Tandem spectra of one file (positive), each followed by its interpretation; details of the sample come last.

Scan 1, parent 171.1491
(55.0550 : 48) C4H7+; (72.0450 : 350) C3H6NO+;
(72.0815 : 31); (83.0861 : 102) C6H11+;
(89.0714 : 395) C3H9N2O+; (100.1125 : 1000) C6H14N+;
(128.1435 : 70) C8H18N+; (171.1491 : 344) C9H19N2O+ (precursor)
What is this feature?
Likely formula C9H18N2O ([M+H]+, ion C9H19N2O+). (p = 0.91). Eluted at 395 s.

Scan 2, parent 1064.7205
(84.0447 : 139) C4H6NO+; (86.0970 : 1000) C5H12N+;
(102.0550 : 128) C4H8NO2+; (111.8579 : 51);
(124.9330 : 51); (130.0500 : 83) C5H8NO3+;
(170.1164 : 67); (185.1644 : 74) C10H21N2O+;
(199.1795 : 146); (201.1230 : 145) C9H17N2O3+;
(224.1393 : 150); (227.1749 : 186) C12H23N2O2+;
(229.1175 : 68); (268.2602 : 55);
(328.1856 : 105); (380.2797 : 122) C22H38NO4+;
(380.7592 : 66); (398.2888 : 177) C18H36N7O3+;
(441.2710 : 113); (511.3719 : 65) C23H51N4O8+;
(814.4901 : 61)
Best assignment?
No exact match. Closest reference: Surfactin B, CC(C)CCCCCCCCC1CC(=O)NC(CCC(=O)O)C(=O)NC(CC(C)C)C(=O)NC(CC(C)C)C(=O)NC(C(C)C)C(=O)NC(CC(=O)O)C(=O)NC(CC(C)C)C(=O)NC(CC(C)C)C(=O)O1 ([M+H]+ 1022.6748), shifted by +42.0470 (+C3H6). Likely C55H97N7O13, observed as [M+H]+. The formula is firmer than the structure. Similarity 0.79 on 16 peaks. Eluted at 392 s.

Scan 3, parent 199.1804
(72.0449 : 77) C3H6NO+; (74.0970 : 1000) C4H12N+;
(88.0280 : 41); (100.0759 : 323) C5H10NO+;
(152.9452 : 44); (187.1191 : 46);
(199.1806 : 200) C11H23N2O+ (precursor)
Best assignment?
Ion formula C11H23N2O+; adduct and structure open. Likely class: Organic carbonic acids and derivatives. May be an in-source fragment. (p = 1.00). Eluted at 394 s.

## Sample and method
The study covers: Botrytis cinerea, Bacillus subtilis
Mass spectrometer: Q Exactive HF
Method: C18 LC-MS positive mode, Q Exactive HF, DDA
Title: Botrytis-Bacillus - Interaction
